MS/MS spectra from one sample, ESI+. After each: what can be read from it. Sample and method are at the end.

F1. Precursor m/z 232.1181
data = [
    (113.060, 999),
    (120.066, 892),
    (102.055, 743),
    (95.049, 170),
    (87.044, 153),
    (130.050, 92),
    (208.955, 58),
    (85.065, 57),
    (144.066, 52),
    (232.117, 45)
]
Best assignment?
Ion C10H18NO5+, likely [M+H]+ of C10H17NO5; structure open. Confidence 0.93. It comes off at 5.1 min.
Peak formulas, by exact mass: 85.065 C5H9O+; 87.044 C4H7O2+; 95.049 C6H7O+; 102.055 C4H8NO2+; 113.060 C6H9O2+; 120.066 C4H10NO3+; 130.050 C5H8NO3+; 144.066 C6H10NO3+; 232.117 precursor
Structure candidates for C10H17NO5 [M+H]+, most likely first: 0.21 CC(=CC(=O)N(O)CCCC(=O)O)CCO (in silico); 0.79 something else

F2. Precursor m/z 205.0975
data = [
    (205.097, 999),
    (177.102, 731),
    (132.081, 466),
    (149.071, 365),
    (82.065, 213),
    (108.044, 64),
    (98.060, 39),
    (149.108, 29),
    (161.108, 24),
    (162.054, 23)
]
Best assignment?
The ion is C11H13N2O2+. Confidence 0.99. It comes off at 5.1 min.
Peak formulas, by exact mass: 82.065 C5H8N+; 98.060 C5H8NO+; 108.044 C6H6NO+; 132.081 C9H10N+; 149.071 C8H9N2O+; 177.102 C10H13N2O+; 205.097 precursor

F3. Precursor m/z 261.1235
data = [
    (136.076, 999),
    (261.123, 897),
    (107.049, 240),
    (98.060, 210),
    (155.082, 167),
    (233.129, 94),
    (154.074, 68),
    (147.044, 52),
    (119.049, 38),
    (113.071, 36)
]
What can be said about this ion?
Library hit: cyclo(tyrosyl-prolyl); C14H16N2O3; [M+H]+; c1(O)ccc(CC2N=C(O)C3CCCN3C2=O)cc1. Stereochemistry is not determined. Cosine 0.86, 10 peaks. It comes off at 5.1 min.
Peak formulas, by exact mass: 98.060 C5H8NO+; 107.049 C7H7O+ hydroxybenzyl; 113.071 C5H9N2O+; 119.049 C8H7O+; 136.076 C8H10NO+ tyrosine immonium; 147.044 C9H7O2+; 155.082 C7H11N2O2+ from *C1N=C(O)C2CCCN2C1=O; 233.129 C13H17N2O2+; 261.123 precursor

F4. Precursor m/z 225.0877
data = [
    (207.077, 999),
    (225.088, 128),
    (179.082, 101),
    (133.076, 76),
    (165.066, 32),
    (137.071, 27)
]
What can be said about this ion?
Ion C10H13N2O4+, likely [M+H]+ of C10H12N2O4; structure open. Confidence 0.98. It comes off at 5.1 min.
Peak formulas, by exact mass: 133.076 C8H9N2+; 179.082 C9H11N2O2+; 207.077 C10H11N2O3+; 225.088 precursor
Structure candidates for C10H12N2O4 [M+H]+, most likely first: 0.28 3-[5-(2-carboxyethyl)pyrazin-2-yl]propanoic acid, O=C(O)CCc1cnc(CCC(=O)O)cn1; 0.72 something else

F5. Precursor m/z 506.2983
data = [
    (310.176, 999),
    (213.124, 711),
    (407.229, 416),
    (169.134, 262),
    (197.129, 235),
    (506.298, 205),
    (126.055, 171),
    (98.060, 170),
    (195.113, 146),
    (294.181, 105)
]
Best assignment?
Ion C25H40N5O6+, likely [M+H]+ of C25H39N5O6; structure open. Likely class: Polypeptides. Confidence 0.97. It comes off at 5.1 min.
Peak formulas, by exact mass: 98.060 C5H8NO+; 126.055 C6H8NO2+; 169.134 C9H17N2O+; 195.113 C10H15N2O2+; 197.129 C10H17N2O2+; 213.124 C10H17N2O3+; 294.181 C15H24N3O3+; 310.176 C15H24N3O4+; 407.229 C20H31N4O5+; 506.298 precursor
Structure candidates for C25H39N5O6 [M+H]+, most likely first: 0.20 CC(C)C(N)C(=O)N1CCCC1C(=O)N1CCCC1C(=O)N1CCCC1C(=O)N1CCCC1C(=O)O (in silico); 0.80 something else

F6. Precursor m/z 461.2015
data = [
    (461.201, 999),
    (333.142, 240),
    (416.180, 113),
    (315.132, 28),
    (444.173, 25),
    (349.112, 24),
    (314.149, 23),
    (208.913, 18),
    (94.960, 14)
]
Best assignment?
The ion is C20H30N4NaO7+. Confidence 0.93. It comes off at 5.1 min.
Peak formulas, by exact mass: 349.112 C13H18N4NaO6+; 416.180 C19H27N3NaO6+; 444.173 C20H27N3NaO7+; 461.201 precursor

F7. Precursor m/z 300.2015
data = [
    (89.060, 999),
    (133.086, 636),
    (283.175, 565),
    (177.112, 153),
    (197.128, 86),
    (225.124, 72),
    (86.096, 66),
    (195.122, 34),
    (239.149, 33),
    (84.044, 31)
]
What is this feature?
[M+NH4]+ of C12H26O7: Hexaethylene glycol, OCCOCCOCCOCCOCCOCCO. Likely class: Organooxygen compounds. Confidence 0.94. It comes off at 5.1 min.
Peak formulas, by exact mass: 89.060 C4H9O2+ from *CCOCCO; 133.086 C6H13O3+ from *CCOCCOCCO; 283.175 C12H27O7+
Structure candidates for C12H26O7 [M+NH4]+, most likely first: 0.94 Hexaethylene glycol, OCCOCCOCCOCCOCCOCCO; 0.06 something else

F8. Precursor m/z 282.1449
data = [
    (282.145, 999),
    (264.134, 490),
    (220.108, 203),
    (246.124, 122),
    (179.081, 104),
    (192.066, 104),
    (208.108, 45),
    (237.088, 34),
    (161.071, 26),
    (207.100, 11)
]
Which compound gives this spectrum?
The ion is C13H20N3O4+. Confidence 0.95. It comes off at 5.2 min.
Peak formulas, by exact mass: 161.071 C9H9N2O+; 179.081 C9H11N2O2+; 192.066 C10H10NO3+; 208.108 C10H14N3O2+; 220.108 C11H14N3O2+; 237.088 C11H13N2O4+; 246.124 C13H16N3O2+; 264.134 C13H18N3O3+; 282.145 precursor

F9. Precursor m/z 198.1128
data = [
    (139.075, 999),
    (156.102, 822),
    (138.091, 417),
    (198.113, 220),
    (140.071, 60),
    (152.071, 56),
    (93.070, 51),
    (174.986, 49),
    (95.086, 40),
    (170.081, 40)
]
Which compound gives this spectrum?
Ion C10H16NO3+, likely [M+H]+ of C10H15NO3; structure open. Confidence 0.74. It comes off at 5.2 min.
Peak formulas, by exact mass: 93.070 C7H9+; 95.086 C7H11+; 138.091 C8H12NO+; 139.075 C8H11O2+; 140.071 C7H10NO2+; 152.071 C8H10NO2+; 156.102 C8H14NO2+; 170.081 C8H12NO3+; 198.113 precursor

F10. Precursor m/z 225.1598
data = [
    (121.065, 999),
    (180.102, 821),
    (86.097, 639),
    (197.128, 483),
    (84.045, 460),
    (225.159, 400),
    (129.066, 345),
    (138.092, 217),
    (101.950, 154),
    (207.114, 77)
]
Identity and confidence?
The ion is C12H21N2O2+. Confidence 1.00. It comes off at 5.2 min.
Peak formulas, by exact mass: 84.045 C4H6NO+; 86.097 C5H12N+; 121.065 C8H9O+; 129.066 C5H9N2O2+; 138.092 C8H12NO+; 180.102 C10H14NO2+; 197.128 C10H17N2O2+; 225.159 precursor

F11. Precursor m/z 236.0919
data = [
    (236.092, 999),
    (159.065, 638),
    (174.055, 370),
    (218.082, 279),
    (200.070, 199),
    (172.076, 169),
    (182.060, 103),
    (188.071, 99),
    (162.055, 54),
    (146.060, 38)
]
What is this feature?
Ion C12H14NO4+, likely [M+H]+ of C12H13NO4; structure open. Confidence 0.74. It comes off at 5.3 min.
Peak formulas, by exact mass: 146.060 C9H8NO+; 159.065 C7H11O4+; 162.055 C9H8NO2+; 172.076 C11H10NO+; 174.055 C10H8NO2+; 182.060 C12H8NO+; 188.071 C11H10NO2+; 200.070 C12H10NO2+; 218.082 C12H12NO3+; 236.092 precursor

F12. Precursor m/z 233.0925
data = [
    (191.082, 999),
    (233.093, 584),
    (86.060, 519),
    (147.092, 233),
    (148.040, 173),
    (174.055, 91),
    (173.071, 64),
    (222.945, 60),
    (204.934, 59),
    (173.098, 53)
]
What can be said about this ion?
Tentative composition C12H13N2O3+. Confidence 0.73. It comes off at 5.3 min.
Peak formulas, by exact mass: 86.060 C4H8NO+; 147.092 C9H11N2+; 148.040 C8H6NO2+; 173.071 C10H9N2O+; 174.055 C10H8NO2+; 191.082 C10H11N2O2+; 233.093 precursor

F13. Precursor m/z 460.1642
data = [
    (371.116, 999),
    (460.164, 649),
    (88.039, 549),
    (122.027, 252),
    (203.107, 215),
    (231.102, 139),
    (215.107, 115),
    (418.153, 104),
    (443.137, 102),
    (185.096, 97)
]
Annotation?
Level 4: C20H30NO9S+. It comes off at 5.4 min.
Peak formulas, by exact mass: 185.096 C13H13O+; 203.107 C13H15O2+; 215.107 C14H15O2+; 231.102 C14H15O3+; 371.116 C17H23O7S+; 418.153 C18H28NO8S+; 443.137 C20H27O9S+; 460.164 precursor

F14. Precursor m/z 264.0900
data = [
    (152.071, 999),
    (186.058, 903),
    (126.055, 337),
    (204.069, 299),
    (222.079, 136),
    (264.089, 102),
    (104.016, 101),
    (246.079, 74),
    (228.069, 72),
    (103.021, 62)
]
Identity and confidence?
Ion C10H18NO5S+; neutral C10H17NO5S, RDBE 3; structure open. It comes off at 5.4 min.
Peak formulas, by exact mass: 103.021 C4H7OS+; 104.016 C3H6NOS+; 126.055 C6H8NO2+; 152.071 C8H10NO2+; 186.058 C8H12NO2S+; 204.069 C8H14NO3S+; 222.079 C8H16NO4S+; 228.069 C10H14NO3S+; 246.079 C10H16NO4S+; 264.089 precursor

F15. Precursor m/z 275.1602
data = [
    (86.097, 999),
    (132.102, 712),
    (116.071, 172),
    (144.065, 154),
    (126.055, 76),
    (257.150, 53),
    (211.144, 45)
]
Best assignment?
Ion C12H23N2O5+, likely [M+H]+ of C12H22N2O5; structure open. Likely class: Carboxylic acids and derivatives. Confidence 0.96. It comes off at 5.4 min.
Peak formulas, by exact mass: 86.097 C5H12N+; 116.071 C5H10NO2+; 126.055 C6H8NO2+; 132.102 C6H14NO2+; 144.065 C6H10NO3+; 211.144 C11H19N2O2+; 257.150 C12H21N2O4+

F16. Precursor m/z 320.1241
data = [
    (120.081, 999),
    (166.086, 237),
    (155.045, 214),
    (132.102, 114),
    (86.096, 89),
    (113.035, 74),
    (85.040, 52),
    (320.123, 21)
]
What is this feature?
C15H18N3O5+ fits the precursor and fragments; [M+H]+ of C15H17N3O5. Structure not assigned. It comes off at 5.4 min.
Peak formulas, by exact mass: 85.040 C3H5N2O+; 86.096 C5H12N+; 113.035 C4H5N2O2+; 120.081 C8H10N+; 155.045 C6H7N2O3+; 166.086 C9H12NO2+; 320.123 precursor

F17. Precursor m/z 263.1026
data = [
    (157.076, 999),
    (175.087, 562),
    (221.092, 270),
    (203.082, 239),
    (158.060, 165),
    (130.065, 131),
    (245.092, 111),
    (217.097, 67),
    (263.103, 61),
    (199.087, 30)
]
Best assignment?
Ion C13H15N2O4+, likely [M+H]+ of C13H14N2O4; structure open. Confidence 0.99. It comes off at 5.4 min.
Peak formulas, by exact mass: 130.065 C9H8N+; 157.076 C10H9N2+; 158.060 C10H8NO+; 175.087 C10H11N2O+; 203.082 C11H11N2O2+; 217.097 C12H13N2O2+; 221.092 C11H13N2O3+; 245.092 C13H13N2O3+; 263.103 precursor
Structure candidates for C13H14N2O4 [M+H]+, most likely first: 0.40 CC(=O)N1C(C(=O)O)CC2(O)c3ccccc3NC12; 0.16 2-acetamido-3-(2-oxo-1,3-dihydroindol-3-yl)propanoic acid, CC(=O)NC(CC1C(=O)Nc2ccccc21)C(=O)O; 0.44 something else

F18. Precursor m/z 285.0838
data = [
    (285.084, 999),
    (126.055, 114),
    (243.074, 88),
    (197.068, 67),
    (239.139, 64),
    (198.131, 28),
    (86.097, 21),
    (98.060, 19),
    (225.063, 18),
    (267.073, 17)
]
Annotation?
Ion C13H14N2NaO4+, likely [M+Na]+ of C13H14N2O4; structure open. Confidence 0.97. It comes off at 5.5 min.
Peak formulas, by exact mass: 98.060 C5H8NO+; 126.055 C6H8NO2+; 197.068 C10H10N2NaO+; 225.063 C11H10N2NaO2+; 243.074 C11H12N2NaO3+; 267.073 C13H12N2NaO3+; 285.084 precursor
Structure candidates for C13H14N2O4 [M+Na]+, most likely first: 0.14 2-acetamido-3-(5-hydroxy-1H-indol-3-yl)propanoic acid, CC(=O)NC(Cc1c[nH]c2ccc(O)cc12)C(=O)O; 0.05 CC(=O)NC(Cc1c[nH]c2cc(O)ccc12)C(=O)O; 0.81 something else

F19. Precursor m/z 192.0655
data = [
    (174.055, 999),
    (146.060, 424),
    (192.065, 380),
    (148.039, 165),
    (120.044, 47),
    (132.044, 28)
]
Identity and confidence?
The ion is C10H10NO3+. Confidence 1.00. It comes off at 5.5 min.
Peak formulas, by exact mass: 120.044 C7H6NO+; 146.060 C9H8NO+; 148.039 C8H6NO2+; 174.055 C10H8NO2+; 192.065 precursor

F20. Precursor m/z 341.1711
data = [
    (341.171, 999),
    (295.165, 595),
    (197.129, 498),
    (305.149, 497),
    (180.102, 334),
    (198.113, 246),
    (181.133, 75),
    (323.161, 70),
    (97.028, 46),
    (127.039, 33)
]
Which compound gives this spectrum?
The ion is C16H25N2O6+. Confidence 1.00. It comes off at 5.5 min.
Peak formulas, by exact mass: 97.028 C5H5O2+; 127.039 C6H7O3+; 180.102 C10H14NO2+; 181.133 C10H17N2O+; 197.129 C10H17N2O2+; 198.113 C10H16NO3+; 295.165 C15H23N2O4+; 305.149 C16H21N2O4+; 323.161 C16H23N2O5+; 341.171 precursor
Structure candidates for C16H24N2O6 [M+H]+, most likely first: 0.19 Miridesap, O=C(O)C1CCCN1C(=O)CCCCC(=O)N1CCCC1C(=O)O; 0.81 something else

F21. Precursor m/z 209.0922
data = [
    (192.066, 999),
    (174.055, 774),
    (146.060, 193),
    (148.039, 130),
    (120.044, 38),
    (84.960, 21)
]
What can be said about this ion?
The ion is C10H13N2O3+. Confidence 1.00. It comes off at 5.5 min.
Peak formulas, by exact mass: 146.060 C9H8NO+; 148.039 C8H6NO2+; 174.055 C10H8NO2+; 192.066 C10H10NO3+

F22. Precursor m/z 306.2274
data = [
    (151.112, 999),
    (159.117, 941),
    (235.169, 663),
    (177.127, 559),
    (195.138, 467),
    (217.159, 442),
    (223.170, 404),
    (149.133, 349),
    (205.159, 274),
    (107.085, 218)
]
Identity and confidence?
Ion C15H32NO5+, likely [M+NH4]+ of C15H28O5; structure open. Confidence 0.94. It comes off at 5.5 min.
Peak formulas, by exact mass: 107.085 C8H11+; 149.133 C11H17+; 151.112 C10H15O+; 159.117 C12H15+; 177.127 C12H17O+; 195.138 C12H19O2+; 205.159 C14H21O+; 217.159 C15H21O+; 223.170 C14H23O2+; 235.169 C15H23O2+

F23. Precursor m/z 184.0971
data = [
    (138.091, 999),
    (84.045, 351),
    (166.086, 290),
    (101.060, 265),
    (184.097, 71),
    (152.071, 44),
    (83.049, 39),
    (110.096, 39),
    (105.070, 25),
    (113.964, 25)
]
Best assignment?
The ion is C9H14NO3+. Confidence 1.00. It comes off at 5.5 min.
Peak formulas, by exact mass: 84.045 C4H6NO+; 101.060 C5H9O2+; 138.091 C8H12NO+; 152.071 C8H10NO2+; 166.086 C9H12NO2+; 184.097 precursor

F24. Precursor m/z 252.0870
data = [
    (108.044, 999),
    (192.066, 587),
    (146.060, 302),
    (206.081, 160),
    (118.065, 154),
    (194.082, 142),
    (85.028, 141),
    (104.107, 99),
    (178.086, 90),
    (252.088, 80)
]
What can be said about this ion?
Ion C12H14NO5+, likely [M+H]+ of C12H13NO5; structure open. Confidence 0.81. It comes off at 5.5 min.
Peak formulas, by exact mass: 85.028 C4H5O2+; 108.044 C6H6NO+; 118.065 C8H8N+; 146.060 C9H8NO+; 178.086 C10H12NO2+; 192.066 C10H10NO3+; 194.082 C10H12NO3+; 206.081 C11H12NO3+; 252.088 precursor

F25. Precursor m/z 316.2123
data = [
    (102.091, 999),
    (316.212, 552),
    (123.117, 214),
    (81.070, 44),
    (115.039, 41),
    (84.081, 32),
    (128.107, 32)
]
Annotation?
Ion C16H30NO5+, likely [M+H]+ of C16H29NO5; structure open. Confidence 0.91. It comes off at 5.5 min.
Peak formulas, by exact mass: 81.070 C6H9+; 102.091 C5H12NO+; 115.039 C5H7O3+; 123.117 C9H15+; 316.212 precursor
Structure candidates for C16H29NO5 [M+H]+, most likely first: 0.11 COC(=O)CCC(=O)OCCN1C(C)(C)CC(O)CC1(C)C; 0.03 CC1(C)CC(OC(=O)CCCC(=O)O)CC(C)(C)N1CCO (in silico); 0.03 COC(=O)CCC(=O)OC1CC(C)(C)N(CCO)C(C)(C)C1 (in silico); 0.83 something else

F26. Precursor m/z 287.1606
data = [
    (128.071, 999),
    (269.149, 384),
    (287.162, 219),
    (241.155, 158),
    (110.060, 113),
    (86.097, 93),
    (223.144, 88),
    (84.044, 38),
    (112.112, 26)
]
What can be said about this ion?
Ion C13H23N2O5+, likely [M+H]+ of C13H22N2O5; structure open. Confidence 0.73. It comes off at 5.5 min.
Peak formulas, by exact mass: 86.097 C5H12N+; 110.060 C6H8NO+; 128.071 C6H10NO2+; 223.144 C12H19N2O2+; 241.155 C12H21N2O3+; 269.149 C13H21N2O4+; 287.162 precursor

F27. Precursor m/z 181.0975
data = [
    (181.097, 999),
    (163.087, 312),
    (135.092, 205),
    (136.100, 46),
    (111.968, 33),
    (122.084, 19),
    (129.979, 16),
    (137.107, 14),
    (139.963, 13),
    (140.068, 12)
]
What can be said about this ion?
The ion is C9H13N2O2+. Confidence 1.00. It comes off at 5.6 min.
Peak formulas, by exact mass: 135.092 C8H11N2+; 136.100 C8H12N2+•; 137.107 C8H13N2+; 163.087 C9H11N2O+; 181.097 precursor

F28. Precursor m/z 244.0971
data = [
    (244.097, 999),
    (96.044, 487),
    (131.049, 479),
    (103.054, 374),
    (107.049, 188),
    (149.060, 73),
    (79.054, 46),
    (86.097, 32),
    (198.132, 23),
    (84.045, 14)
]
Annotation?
The ion is C14H14NO3+. Likely class: Phenylpropanoic acids. Confidence 0.94. It comes off at 5.6 min.
Peak formulas, by exact mass: 79.054 C6H7+; 96.044 C5H6NO+; 103.054 C8H7+; 107.049 C7H7O+; 131.049 C9H7O+; 149.060 C9H9O2+; 244.097 precursor
Structure candidates for C14H14NO3 [M]+, most likely first: 0.30 2-(3-hydroxypyridin-1-ium-1-yl)-3-phenylpropanoate, O=C(O)C(Cc1ccccc1)[n+]1cccc(O)c1; 0.70 something else

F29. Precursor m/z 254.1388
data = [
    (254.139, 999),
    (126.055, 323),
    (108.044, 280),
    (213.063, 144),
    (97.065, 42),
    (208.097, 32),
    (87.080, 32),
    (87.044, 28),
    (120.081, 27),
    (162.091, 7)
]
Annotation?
The ion is C13H20NO4+. Confidence 0.99. It comes off at 5.7 min.
Peak formulas, by exact mass: 87.044 C4H7O2+; 87.080 C5H11O+; 97.065 C6H9O+; 108.044 C6H6NO+; 120.081 C8H10N+; 126.055 C6H8NO2+; 208.097 C11H14NO3+; 254.139 precursor

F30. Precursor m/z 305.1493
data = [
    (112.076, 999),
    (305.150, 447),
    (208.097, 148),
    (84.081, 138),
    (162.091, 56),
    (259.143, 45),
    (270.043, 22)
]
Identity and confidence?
Ion C16H21N2O4+, likely [M+H]+ of C16H20N2O4; structure open. Confidence 0.95. It comes off at 5.7 min.
Peak formulas, by exact mass: 84.081 C5H10N+; 112.076 C6H10NO+; 162.091 C10H12NO+; 208.097 C11H14NO3+; 259.143 C15H19N2O2+; 305.150 precursor
Structure candidates for C16H20N2O4 [M+H]+, most likely first: 0.23 CC(=O)N1CCCC1C(=O)NC(Cc1ccccc1)C(=O)O; 0.04 CC(=O)NC(Cc1ccccc1)C(=O)N1CCCC1C(=O)O; 0.73 something else

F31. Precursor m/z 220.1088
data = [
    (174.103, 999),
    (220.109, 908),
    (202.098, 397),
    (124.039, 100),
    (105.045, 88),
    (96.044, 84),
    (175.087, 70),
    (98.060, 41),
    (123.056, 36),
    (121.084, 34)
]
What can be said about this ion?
The ion is C11H14N3O2+. Confidence 0.92. It comes off at 5.7 min.
Peak formulas, by exact mass: 96.044 C5H6NO+; 98.060 C5H8NO+; 105.045 C6H5N2+; 124.039 C6H6NO2+; 174.103 C10H12N3+; 175.087 C10H11N2O+; 202.098 C11H12N3O+; 220.109 precursor

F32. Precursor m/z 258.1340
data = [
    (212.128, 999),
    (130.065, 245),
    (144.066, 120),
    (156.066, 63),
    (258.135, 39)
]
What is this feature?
Ion C12H20NO5+, likely [M+H]+ of C12H19NO5; structure open. Confidence 0.98. It comes off at 5.7 min.
Peak formulas, by exact mass: 130.065 C9H8N+; 144.066 C6H10NO3+; 156.066 C7H10NO3+; 212.128 C11H18NO3+; 258.135 precursor
Structure candidates for C12H19NO5 [M+H]+, most likely first: 0.12 COC(=O)C1CC(=O)N(C(CC(C)C)C(=O)O)C1; 0.06 CCC(C)C(C(=O)O)N1CC(C(=O)OC)CC1=O; 0.82 something else

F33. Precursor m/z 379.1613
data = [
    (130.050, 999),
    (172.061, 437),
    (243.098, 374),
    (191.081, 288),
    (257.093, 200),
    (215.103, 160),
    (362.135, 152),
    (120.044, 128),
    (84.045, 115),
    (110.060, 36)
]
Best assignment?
Precursor ion composition C17H23N4O6+; no structure assigned. It comes off at 5.8 min.
Peak formulas, by exact mass: 84.045 C4H6NO+; 120.044 C7H6NO+; 130.050 C5H8NO3+; 172.061 C7H10NO4+; 191.081 C10H11N2O2+; 215.103 C9H15N2O4+; 243.098 C10H15N2O5+; 257.093 C14H13N2O3+; 362.135 C17H20N3O6+

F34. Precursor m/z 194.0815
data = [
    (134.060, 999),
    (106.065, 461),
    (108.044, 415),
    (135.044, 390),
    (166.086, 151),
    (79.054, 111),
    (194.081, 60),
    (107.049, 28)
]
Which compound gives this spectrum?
The ion is C10H12NO3+. Confidence 0.99. It comes off at 5.8 min.
Peak formulas, by exact mass: 79.054 C6H7+; 106.065 C7H8N+; 108.044 C6H6NO+; 134.060 C8H8NO+; 135.044 C8H7O2+; 166.086 C9H12NO2+; 194.081 precursor

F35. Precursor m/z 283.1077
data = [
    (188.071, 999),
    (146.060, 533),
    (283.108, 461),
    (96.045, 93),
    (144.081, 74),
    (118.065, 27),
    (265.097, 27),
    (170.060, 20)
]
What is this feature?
The ion is C16H15N2O3+. Confidence 0.94. It comes off at 5.9 min.
Peak formulas, by exact mass: 96.045 C5H6NO+; 144.081 C10H10N+; 146.060 C9H8NO+; 188.071 C11H10NO2+; 283.108 precursor
Structure candidates for C16H15N2O3 [M]+, most likely first: 0.23 O=C(O)C(Cc1c[nH]c2ccccc12)[n+]1cccc(O)c1 (in silico); 0.77 something else

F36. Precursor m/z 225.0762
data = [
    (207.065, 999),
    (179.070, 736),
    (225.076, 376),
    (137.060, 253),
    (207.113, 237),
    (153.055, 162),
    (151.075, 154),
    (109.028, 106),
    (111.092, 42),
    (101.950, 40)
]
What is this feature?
Ion C11H13O5+, likely [M+H]+ of C11H12O5; structure open. Confidence 0.89. It comes off at 5.9 min.
Peak formulas, by exact mass: 109.028 C6H5O2+; 137.060 C8H9O2+; 151.075 C9H11O2+; 153.055 C8H9O3+; 179.070 C10H11O3+; 207.065 C11H11O4+; 225.076 precursor

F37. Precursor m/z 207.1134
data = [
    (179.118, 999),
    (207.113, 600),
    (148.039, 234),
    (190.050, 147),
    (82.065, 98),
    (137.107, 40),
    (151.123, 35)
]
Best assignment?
The ion is C11H15N2O2+. Confidence 0.99. It comes off at 6.0 min.
Peak formulas, by exact mass: 82.065 C5H8N+; 137.107 C8H13N2+; 148.039 C8H6NO2+; 179.118 C10H15N2O+; 207.113 precursor
Structure candidates for C11H16N2O3 [M+H-H2O]+, most likely first: 0.13 O=C(O)C1CCCN1C(=O)C1=NCCCC1 (in silico); 0.87 something else

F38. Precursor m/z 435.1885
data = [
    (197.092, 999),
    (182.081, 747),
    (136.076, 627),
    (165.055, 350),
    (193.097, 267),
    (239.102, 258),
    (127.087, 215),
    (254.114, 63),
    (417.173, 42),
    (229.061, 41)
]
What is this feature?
Ion C20H27N4O7+, likely [M+H]+ of C20H26N4O7; structure open. Confidence 0.98. It comes off at 6.0 min.
Peak formulas, by exact mass: 127.087 C6H11N2O+; 136.076 C8H10NO+; 165.055 C9H9O3+; 182.081 C9H12NO3+; 193.097 C10H13N2O2+; 197.092 C9H13N2O3+; 229.061 C12H9N2O3+; 239.102 C11H15N2O4+; 254.114 C11H16N3O4+

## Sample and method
Source: Fusarium culmorum
Acquired on: Q-Exactive
Preparation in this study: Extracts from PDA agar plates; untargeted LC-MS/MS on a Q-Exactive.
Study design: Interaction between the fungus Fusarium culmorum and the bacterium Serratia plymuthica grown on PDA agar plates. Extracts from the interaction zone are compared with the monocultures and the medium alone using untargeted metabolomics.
Treatment: monoculture
Medium: PDA agar
Data set: Fusarium - Serratia Interaction
Accession: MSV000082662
